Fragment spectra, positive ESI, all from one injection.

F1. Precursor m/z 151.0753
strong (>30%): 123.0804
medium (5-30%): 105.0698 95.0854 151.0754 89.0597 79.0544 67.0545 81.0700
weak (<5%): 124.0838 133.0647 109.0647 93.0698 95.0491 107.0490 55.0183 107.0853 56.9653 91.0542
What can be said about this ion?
The ion is C9H11O2+. (p = 1.00). RT = 1.7 min.
Fragment ions: 151.0754 precursor; 133.0647 C9H9O+; 123.0804 C8H11O+; 105.0698 C8H9+; 95.0854 C7H11+; 81.0700 C6H9+; 79.0544 C6H7+; 67.0545 C5H7+

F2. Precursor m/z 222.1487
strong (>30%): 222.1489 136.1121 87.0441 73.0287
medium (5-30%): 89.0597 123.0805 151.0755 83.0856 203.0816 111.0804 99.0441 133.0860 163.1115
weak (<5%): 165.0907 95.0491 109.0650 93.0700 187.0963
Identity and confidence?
The ion is C13H20NO2+. (p = 0.99). RT = 1.7 min.
Fragment ions: 222.1489 precursor; 165.0907 C10H13O2+; 163.1115 C11H15O+; 151.0755 C9H11O2+; 136.1121 C9H14N+; 123.0805 C8H11O+; 111.0804 C7H11O+; 109.0650 C7H9O+; 99.0441 C5H7O2+; 95.0491 C6H7O+; 93.0700 C7H9+; 87.0441 C4H7O2+; 83.0856 C6H11+; 73.0287 C3H5O2+

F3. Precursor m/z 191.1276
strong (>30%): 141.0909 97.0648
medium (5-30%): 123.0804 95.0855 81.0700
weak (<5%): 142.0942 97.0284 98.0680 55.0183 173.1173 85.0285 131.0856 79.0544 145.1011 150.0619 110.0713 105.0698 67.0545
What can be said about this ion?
Ion C9H19O4+, likely [M+H]+ of C9H18O4; structure open. (p = 0.95). RT = 1.7 min.
Fragment ions: 141.0909 C8H13O2+; 123.0804 C8H11O+; 97.0648 C6H9O+; 95.0855 C7H11+; 81.0700 C6H9+
Ranked candidates for C9H18O4 [M+H]+: 0.04 2-(methoxymethyl)-4,6-dimethyloxane-3,5-diol, COCC1OC(C)C(O)C(C)C1O; 0.04 methyl (6S)-6,8-dihydroxyoctanoate, COC(=O)CCCCC(O)CCO; 0.04 2-(methoxymethyl)-5,6-dimethyloxane-3,4-diol, COCC1OC(C)C(C)C(O)C1O; 0.88 not listed

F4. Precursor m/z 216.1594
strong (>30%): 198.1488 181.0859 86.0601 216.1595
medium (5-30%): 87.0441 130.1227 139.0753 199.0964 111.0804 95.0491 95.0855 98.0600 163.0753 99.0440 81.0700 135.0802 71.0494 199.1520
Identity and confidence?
Ion C11H22NO3+, likely [M+H]+ of C11H21NO3; structure open. (p = 0.94). RT = 1.7 min.
Fragment ions: 216.1595 precursor; 198.1488 C11H20NO2+; 139.0753 C8H11O2+; 135.0802 C9H11O+; 130.1227 C7H16NO+; 111.0804 C7H11O+; 99.0440 C5H7O2+; 98.0600 C5H8NO+; 95.0855 C7H11+; 95.0491 C6H7O+; 87.0441 C4H7O2+; 86.0601 C4H8NO+; 81.0700 C6H9+; 71.0494 C4H7O+

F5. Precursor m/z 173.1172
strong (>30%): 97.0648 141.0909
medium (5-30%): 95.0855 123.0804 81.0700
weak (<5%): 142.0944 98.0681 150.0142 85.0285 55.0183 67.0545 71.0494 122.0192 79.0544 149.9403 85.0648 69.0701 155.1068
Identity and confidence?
The ion is C9H17O3+. (p = 1.00). RT = 1.7 min.
Fragment ions: 141.0909 C8H13O2+; 123.0804 C8H11O+; 97.0648 C6H9O+; 95.0855 C7H11+; 81.0700 C6H9+

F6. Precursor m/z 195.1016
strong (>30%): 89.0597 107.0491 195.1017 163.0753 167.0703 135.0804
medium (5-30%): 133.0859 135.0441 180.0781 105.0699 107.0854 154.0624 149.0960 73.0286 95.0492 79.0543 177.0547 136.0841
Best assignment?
The ion is C11H15O3+. (p = 1.00). RT = 1.7 min.
Fragment ions: 195.1017 precursor; 167.0703 C9H11O3+; 163.0753 C10H11O2+; 149.0960 C10H13O+; 135.0804 C9H11O+; 135.0441 C8H7O2+; 107.0854 C8H11+; 107.0491 C7H7O+; 105.0699 C8H9+; 95.0492 C6H7O+; 79.0543 C6H7+; 73.0286 C3H5O2+

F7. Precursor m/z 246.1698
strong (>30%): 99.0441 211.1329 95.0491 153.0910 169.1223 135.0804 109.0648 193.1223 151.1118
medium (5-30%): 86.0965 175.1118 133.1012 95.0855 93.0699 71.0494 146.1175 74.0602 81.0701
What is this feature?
The ion is C12H24NO4+. (p = 1.00). RT = 1.7 min.
Fragment ions: 211.1329 C12H19O3+; 193.1223 C12H17O2+; 175.1118 C12H15O+; 169.1223 C10H17O2+; 153.0910 C9H13O2+; 151.1118 C10H15O+; 135.0804 C9H11O+; 133.1012 C10H13+; 109.0648 C7H9O+; 99.0441 C5H7O2+; 95.0855 C7H11+; 95.0491 C6H7O+; 93.0699 C7H9+; 81.0701 C6H9+; 71.0494 C4H7O+

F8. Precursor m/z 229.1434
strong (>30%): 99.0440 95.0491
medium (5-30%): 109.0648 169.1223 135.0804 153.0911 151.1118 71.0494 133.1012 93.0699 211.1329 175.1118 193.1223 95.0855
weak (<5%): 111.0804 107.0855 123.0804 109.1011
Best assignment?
Ion C12H21O4+, likely [M+H]+ of C12H20O4; structure open. (p = 0.96). RT = 1.7 min.
Fragment ions: 211.1329 C12H19O3+; 193.1223 C12H17O2+; 175.1118 C12H15O+; 169.1223 C10H17O2+; 153.0911 C9H13O2+; 151.1118 C10H15O+; 135.0804 C9H11O+; 133.1012 C10H13+; 111.0804 C7H11O+; 109.0648 C7H9O+; 99.0440 C5H7O2+; 95.0855 C7H11+; 95.0491 C6H7O+; 93.0699 C7H9+; 71.0494 C4H7O+

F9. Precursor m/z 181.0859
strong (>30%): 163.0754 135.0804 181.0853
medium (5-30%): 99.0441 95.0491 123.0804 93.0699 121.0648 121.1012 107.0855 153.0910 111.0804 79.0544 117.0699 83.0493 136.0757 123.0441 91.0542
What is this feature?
The ion is C10H13O3+. (p = 1.00). RT = 1.7 min.
Fragment ions: 181.0853 precursor; 163.0754 C10H11O2+; 153.0910 C9H13O2+; 135.0804 C9H11O+; 123.0804 C8H11O+; 123.0441 C7H7O2+; 121.0648 C8H9O+; 117.0699 C9H9+; 111.0804 C7H11O+; 107.0855 C8H11+; 99.0441 C5H7O2+; 95.0491 C6H7O+; 93.0699 C7H9+; 91.0542 C7H7+; 83.0493 C5H7O+; 79.0544 C6H7+

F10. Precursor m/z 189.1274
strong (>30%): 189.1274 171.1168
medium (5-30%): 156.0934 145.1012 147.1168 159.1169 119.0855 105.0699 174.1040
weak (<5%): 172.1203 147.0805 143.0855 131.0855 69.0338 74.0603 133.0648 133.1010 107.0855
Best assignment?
The ion is C13H17O+. (p = 1.00). RT = 1.7 min.
Fragment ions: 189.1274 precursor; 171.1168 C13H15+; 159.1169 C12H15+; 156.0934 C12H12+•; 147.1168 C11H15+; 147.0805 C10H11O+; 145.1012 C11H13+; 143.0855 C11H11+; 133.1010 C10H13+; 133.0648 C9H9O+; 131.0855 C10H11+; 119.0855 C9H11+; 105.0699 C8H9+; 69.0338 C4H5O+

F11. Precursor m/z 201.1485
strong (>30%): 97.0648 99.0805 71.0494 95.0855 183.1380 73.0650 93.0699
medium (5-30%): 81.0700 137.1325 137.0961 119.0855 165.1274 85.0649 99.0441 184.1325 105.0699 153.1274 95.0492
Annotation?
The ion is C11H21O3+. (p = 1.00). RT = 1.7 min.
Fragment ions: 183.1380 C11H19O2+; 165.1274 C11H17O+; 153.1274 C10H17O+; 137.1325 C10H17+; 137.0961 C9H13O+; 119.0855 C9H11+; 105.0699 C8H9+; 99.0805 C6H11O+; 99.0441 C5H7O2+; 97.0648 C6H9O+; 95.0855 C7H11+; 95.0492 C6H7O+; 93.0699 C7H9+; 85.0649 C5H9O+; 81.0700 C6H9+; 73.0650 C4H9O+; 71.0494 C4H7O+

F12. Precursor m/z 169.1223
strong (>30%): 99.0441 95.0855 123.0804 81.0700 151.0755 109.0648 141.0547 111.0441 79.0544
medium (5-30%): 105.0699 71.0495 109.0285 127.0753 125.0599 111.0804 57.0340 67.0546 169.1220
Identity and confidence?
The ion is C10H17O2+. (p = 1.00) Possibly an in-source product of F7. RT = 1.8 min.
Fragment ions: 169.1220 precursor; 127.0753 C7H11O2+; 125.0599 C7H9O2+; 123.0804 C8H11O+; 111.0804 C7H11O+; 111.0441 C6H7O2+; 109.0648 C7H9O+; 105.0699 C8H9+; 99.0441 C5H7O2+; 95.0855 C7H11+; 81.0700 C6H9+; 79.0544 C6H7+; 71.0495 C4H7O+; 67.0546 C5H7+; 57.0340 C3H5O+

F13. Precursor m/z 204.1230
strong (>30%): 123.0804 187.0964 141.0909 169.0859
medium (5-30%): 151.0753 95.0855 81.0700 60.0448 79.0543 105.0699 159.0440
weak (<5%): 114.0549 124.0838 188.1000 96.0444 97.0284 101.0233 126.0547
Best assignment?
The ion is C9H18NO4+. (p = 1.00). RT = 1.8 min.
Fragment ions: 187.0964 C9H15O4+; 169.0859 C9H13O3+; 151.0753 C9H11O2+; 141.0909 C8H13O2+; 123.0804 C8H11O+; 105.0699 C8H9+; 95.0855 C7H11+; 81.0700 C6H9+; 79.0543 C6H7+

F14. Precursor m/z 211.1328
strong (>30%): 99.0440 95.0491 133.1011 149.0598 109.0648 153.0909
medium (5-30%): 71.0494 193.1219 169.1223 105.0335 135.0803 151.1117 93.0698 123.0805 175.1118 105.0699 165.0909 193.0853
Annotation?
The ion is C12H19O3+. (p = 1.00). RT = 1.8 min.
Fragment ions: 193.1219 C12H17O2+; 175.1118 C12H15O+; 169.1223 C10H17O2+; 165.0909 C10H13O2+; 153.0909 C9H13O2+; 151.1117 C10H15O+; 149.0598 C9H9O2+; 135.0803 C9H11O+; 133.1011 C10H13+; 123.0805 C8H11O+; 109.0648 C7H9O+; 105.0699 C8H9+; 105.0335 C7H5O+; 99.0440 C5H7O2+; 95.0491 C6H7O+; 93.0698 C7H9+; 71.0494 C4H7O+

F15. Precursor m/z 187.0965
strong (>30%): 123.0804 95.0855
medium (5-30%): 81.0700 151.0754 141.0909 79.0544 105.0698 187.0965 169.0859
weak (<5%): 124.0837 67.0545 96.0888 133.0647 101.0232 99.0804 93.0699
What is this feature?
The ion is C9H15O4+. (p = 1.00). RT = 1.8 min.
Fragment ions: 187.0965 precursor; 169.0859 C9H13O3+; 151.0754 C9H11O2+; 141.0909 C8H13O2+; 123.0804 C8H11O+; 105.0698 C8H9+; 95.0855 C7H11+; 81.0700 C6H9+; 79.0544 C6H7+

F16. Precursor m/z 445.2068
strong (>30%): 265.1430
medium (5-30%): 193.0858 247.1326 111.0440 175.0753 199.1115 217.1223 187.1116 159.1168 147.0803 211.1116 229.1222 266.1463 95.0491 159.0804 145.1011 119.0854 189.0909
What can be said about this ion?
[M+H]+ of C21H32O10; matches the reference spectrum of CC(C=CC1(O)C2(C)COC1(C)CC(OC1OC(CO)C(O)C(O)C1O)C2)=CC(=O)O. Stereochemistry is not determined. (Lipids and lipid-like molecules > Prenol lipids). RT = 1.9 min.
Fragment ions: 265.1430 C15H21O4+; 247.1326 C15H19O3+; 229.1222 C15H17O2+; 217.1223 C14H17O2+; 211.1116 C15H15O+; 199.1115 C14H15O+; 193.0858 C11H13O3+; 189.0909 C12H13O2+; 187.1116 C13H15O+; 175.0753 C11H11O2+; 159.1168 C12H15+; 159.0804 C11H11O+; 147.0803 C10H11O+; 145.1011 C11H13+; 119.0854 C9H11+; 111.0440 C6H7O2+; 95.0491 C6H7O+

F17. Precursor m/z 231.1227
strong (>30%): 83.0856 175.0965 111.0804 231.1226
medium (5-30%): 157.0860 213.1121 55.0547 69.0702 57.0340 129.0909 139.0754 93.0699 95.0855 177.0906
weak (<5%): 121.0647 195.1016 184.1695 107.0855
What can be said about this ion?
Ion C11H19O5+, likely [M+H]+ of C11H18O5; structure open. (p = 0.88). RT = 1.9 min.
Fragment ions: 231.1226 precursor; 213.1121 C11H17O4+; 195.1016 C11H15O3+; 177.0906 C11H13O2+; 175.0965 C8H15O4+; 157.0860 C8H13O3+; 139.0754 C8H11O2+; 129.0909 C7H13O2+; 121.0647 C8H9O+; 111.0804 C7H11O+; 95.0855 C7H11+; 93.0699 C7H9+; 83.0856 C6H11+; 69.0702 C5H9+; 57.0340 C3H5O+; 55.0547 C4H7+
Ranked candidates for C11H18O5 [M+H]+: 0.28 8-(oxiran-2-ylmethoxy)-8-oxooctanoic acid, O=C(O)CCCCCCC(=O)OCC1CO1; 0.72 not listed

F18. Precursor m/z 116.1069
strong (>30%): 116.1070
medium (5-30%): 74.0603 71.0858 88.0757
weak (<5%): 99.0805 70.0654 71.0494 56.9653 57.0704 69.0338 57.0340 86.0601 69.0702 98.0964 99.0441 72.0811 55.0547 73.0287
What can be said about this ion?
The ion is C6H14NO+. Likely class: Fatty Acyls. (p = 1.00). RT = 1.9 min.
Fragment ions: 116.1070 precursor; 99.0805 C6H11O+; 98.0964 C6H12N+; 88.0757 C4H10NO+; 86.0601 C4H8NO+; 74.0603 C3H8NO+; 71.0858 C5H11+; 71.0494 C4H7O+; 70.0654 C4H8N+; 69.0702 C5H9+; 57.0704 C4H9+; 57.0340 C3H5O+

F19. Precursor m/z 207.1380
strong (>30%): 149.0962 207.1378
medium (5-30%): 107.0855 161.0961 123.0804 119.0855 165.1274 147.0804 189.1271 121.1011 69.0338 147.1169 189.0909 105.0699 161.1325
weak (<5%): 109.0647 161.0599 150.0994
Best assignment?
The ion is C13H19O2+. (p = 1.00). RT = 1.9 min.
Fragment ions: 207.1378 precursor; 189.1271 C13H17O+; 165.1274 C11H17O+; 161.1325 C12H17+; 161.0961 C11H13O+; 149.0962 C10H13O+; 147.1169 C11H15+; 147.0804 C10H11O+; 123.0804 C8H11O+; 121.1011 C9H13+; 119.0855 C9H11+; 109.0647 C7H9O+; 107.0855 C8H11+; 105.0699 C8H9+; 69.0338 C4H5O+

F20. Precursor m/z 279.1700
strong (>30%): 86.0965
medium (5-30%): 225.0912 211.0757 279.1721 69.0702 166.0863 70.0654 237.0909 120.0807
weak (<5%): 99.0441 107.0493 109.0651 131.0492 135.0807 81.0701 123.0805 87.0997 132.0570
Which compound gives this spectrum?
Ion C15H23N2O3+, likely [M+H]+ of C15H22N2O3; structure open. Likely class: Carboxylic acids and derivatives. (p = 0.99). RT = 1.9 min.
Fragment ions: 279.1721 precursor; 166.0863 C9H12NO2+; 120.0807 C8H10N+; 107.0493 C7H7O+; 99.0441 C5H7O2+; 86.0965 C5H12N+; 70.0654 C4H8N+; 69.0702 C5H9+
Ranked candidates for C15H22N2O3 [M+H]+: 0.30 H-Ile-Phe, CCC(C)C(N)C(=O)NC(Cc1ccccc1)C(=O)O; 0.04 H-Leu-Phe-OH, CC(C)CC(N)C(=O)NC(Cc1ccccc1)C(=O)O; 0.66 not listed

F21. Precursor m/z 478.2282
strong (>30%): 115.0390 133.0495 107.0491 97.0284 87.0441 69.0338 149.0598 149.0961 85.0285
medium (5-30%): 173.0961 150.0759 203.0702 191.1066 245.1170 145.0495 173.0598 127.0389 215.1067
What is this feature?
C21H32O11, [M+NH4]+, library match (level 2). SMILES C1(O)(CO)COC(OCC2OC(OC(C)CCc3ccc(O)cc3)C(O)C(O)C2O)C1O Stereochemistry is not determined. Class: Fatty Acyls. RT = 1.9 min.
Fragment ions: 245.1170 C15H17O3+; 215.1067 C14H15O2+; 203.0702 C12H11O3+; 191.1066 C12H15O2+; 173.0961 C12H13O+; 173.0598 C11H9O2+; 150.0759 C5H12NO4+; 149.0961 C10H13O+; 149.0598 C9H9O2+; 145.0495 C6H9O4+; 133.0495 C5H9O4+; 127.0389 C6H7O3+; 115.0390 C5H7O3+; 107.0491 C7H7O+; 97.0284 C5H5O2+; 87.0441 C4H7O2+; 85.0285 C4H5O2+; 69.0338 C4H5O+

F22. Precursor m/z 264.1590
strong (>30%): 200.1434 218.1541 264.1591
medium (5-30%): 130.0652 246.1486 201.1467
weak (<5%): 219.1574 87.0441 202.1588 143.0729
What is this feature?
Ion C15H22NO3+, likely [M+H]+ of C15H21NO3; structure open. (p = 0.98). RT = 1.9 min.
Fragment ions: 264.1591 precursor; 246.1486 C15H20NO2+; 218.1541 C14H20NO+; 200.1434 C14H18N+; 130.0652 C9H8N+

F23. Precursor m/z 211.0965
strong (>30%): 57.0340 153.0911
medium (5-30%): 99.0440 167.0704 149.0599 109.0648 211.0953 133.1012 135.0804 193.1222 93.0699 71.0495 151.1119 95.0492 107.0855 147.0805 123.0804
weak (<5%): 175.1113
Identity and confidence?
The ion is C11H15O4+. (p = 1.00). RT = 1.9 min.
Fragment ions: 211.0953 precursor; 167.0704 C9H11O3+; 153.0911 C9H13O2+; 149.0599 C9H9O2+; 147.0805 C10H11O+; 135.0804 C9H11O+; 133.1012 C10H13+; 123.0804 C8H11O+; 109.0648 C7H9O+; 107.0855 C8H11+; 99.0440 C5H7O2+; 95.0492 C6H7O+; 93.0699 C7H9+; 71.0495 C4H7O+; 57.0340 C3H5O+

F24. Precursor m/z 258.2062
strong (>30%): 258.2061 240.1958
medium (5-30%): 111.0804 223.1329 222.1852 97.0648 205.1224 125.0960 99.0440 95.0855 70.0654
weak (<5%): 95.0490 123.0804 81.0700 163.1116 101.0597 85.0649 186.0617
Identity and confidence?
Ion C14H28NO3+, likely [M+H]+ of C14H27NO3; structure open. (p = 0.87). RT = 1.9 min.
Fragment ions: 258.2061 precursor; 240.1958 C14H26NO2+; 222.1852 C14H24NO+; 163.1116 C11H15O+; 125.0960 C8H13O+; 123.0804 C8H11O+; 111.0804 C7H11O+; 101.0597 C5H9O2+; 99.0440 C5H7O2+; 97.0648 C6H9O+; 95.0855 C7H11+; 95.0490 C6H7O+; 85.0649 C5H9O+; 81.0700 C6H9+; 70.0654 C4H8N+
Ranked candidates for C14H27NO3 [M+H]+: 0.12 CC1NC(CCCCCCCC(=O)O)CCC1O; 0.88 not listed

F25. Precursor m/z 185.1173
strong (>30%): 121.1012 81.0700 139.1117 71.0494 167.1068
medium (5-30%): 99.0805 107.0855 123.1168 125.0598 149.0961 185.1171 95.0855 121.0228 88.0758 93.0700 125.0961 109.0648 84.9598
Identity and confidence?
Ion C10H17O3+, likely [M+H]+ of C10H16O3; structure open. (p = 0.94). RT = 1.9 min.
Fragment ions: 185.1171 precursor; 167.1068 C10H15O2+; 149.0961 C10H13O+; 139.1117 C9H15O+; 125.0961 C8H13O+; 125.0598 C7H9O2+; 123.1168 C9H15+; 121.1012 C9H13+; 109.0648 C7H9O+; 107.0855 C8H11+; 99.0805 C6H11O+; 95.0855 C7H11+; 93.0700 C7H9+; 81.0700 C6H9+; 71.0494 C4H7O+

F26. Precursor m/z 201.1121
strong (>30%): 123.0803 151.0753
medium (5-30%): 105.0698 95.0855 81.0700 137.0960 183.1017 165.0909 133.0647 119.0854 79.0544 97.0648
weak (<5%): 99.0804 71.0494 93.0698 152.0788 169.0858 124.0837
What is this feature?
Ion C10H17O4+, likely [M+H]+ of C10H16O4; structure open. (p = 0.91). RT = 2.0 min.
Fragment ions: 183.1017 C10H15O3+; 165.0909 C10H13O2+; 151.0753 C9H11O2+; 137.0960 C9H13O+; 133.0647 C9H9O+; 123.0803 C8H11O+; 119.0854 C9H11+; 105.0698 C8H9+; 99.0804 C6H11O+; 97.0648 C6H9O+; 95.0855 C7H11+; 81.0700 C6H9+; 79.0544 C6H7+; 71.0494 C4H7O+
Ranked candidates for C10H16O4 [M+H]+: 0.13 COC(=O)C1C(CC=O)CC(O)C1C; 0.05 COC(=O)C1CC2CCC1C(O)C2O; 0.04 2-(4-methoxycarbonylcyclohexyl)acetic acid, COC(=O)C1CCC(CC(=O)O)CC1; 0.03 methyl 5-(5-oxooxolan-2-yl)pentanoate, COC(=O)CCCCC1CCC(=O)O1; 0.75 not listed

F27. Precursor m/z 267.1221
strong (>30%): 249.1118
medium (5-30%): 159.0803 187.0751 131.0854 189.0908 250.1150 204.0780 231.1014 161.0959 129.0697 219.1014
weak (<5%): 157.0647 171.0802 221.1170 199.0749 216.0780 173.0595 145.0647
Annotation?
Ion C14H19O5+, likely [M+H]+ of C14H18O5; structure open. (p = 0.94). RT = 2.0 min.
Fragment ions: 249.1118 C14H17O4+; 231.1014 C14H15O3+; 219.1014 C13H15O3+; 189.0908 C12H13O2+; 187.0751 C12H11O2+; 161.0959 C11H13O+; 159.0803 C11H11O+; 157.0647 C11H9O+; 131.0854 C10H11+; 129.0697 C10H9+

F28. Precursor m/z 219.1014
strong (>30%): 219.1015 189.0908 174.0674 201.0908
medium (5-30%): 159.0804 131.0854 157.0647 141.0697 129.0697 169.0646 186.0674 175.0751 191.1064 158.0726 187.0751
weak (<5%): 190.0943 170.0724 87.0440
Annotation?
The ion is C13H15O3+. (p = 1.00). RT = 2.0 min.
Fragment ions: 219.1015 precursor; 201.0908 C13H13O2+; 191.1064 C12H15O2+; 189.0908 C12H13O2+; 187.0751 C12H11O2+; 186.0674 C12H10O2+•; 175.0751 C11H11O2+; 174.0674 C11H10O2+•; 169.0646 C12H9O+; 159.0804 C11H11O+; 157.0647 C11H9O+; 141.0697 C11H9+; 131.0854 C10H11+; 129.0697 C10H9+

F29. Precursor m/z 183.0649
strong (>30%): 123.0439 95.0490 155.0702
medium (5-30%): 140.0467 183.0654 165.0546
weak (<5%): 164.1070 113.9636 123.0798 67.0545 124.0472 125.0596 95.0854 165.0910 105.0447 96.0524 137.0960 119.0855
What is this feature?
Ion C9H11O4+, likely [M+H]+ of C9H10O4; structure open. (p = 0.97). RT = 2.0 min.
Fragment ions: 183.0654 precursor; 165.0546 C9H9O3+; 155.0702 C8H11O3+; 140.0467 C7H8O3+•; 123.0439 C7H7O2+; 95.0490 C6H7O+
Ranked candidates for C9H10O4 [M+H]+: 0.29 Syringaldehyde, COc1cc(C=O)cc(OC)c1O; 0.03 5-hydroxy-2,4-dimethoxybenzaldehyde, COc1cc(OC)c(C=O)cc1O; 0.03 4-hydroxy-2,5-dimethoxybenzaldehyde, COc1cc(C=O)c(OC)cc1O; 0.65 not listed

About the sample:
Source given for the study: environmental samples
Acquired on: Q Exactive
Preparation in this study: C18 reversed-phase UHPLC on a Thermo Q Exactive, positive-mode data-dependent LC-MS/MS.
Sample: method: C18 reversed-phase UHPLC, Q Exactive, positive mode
Dataset: EMP 500 Metabolomics
Accession: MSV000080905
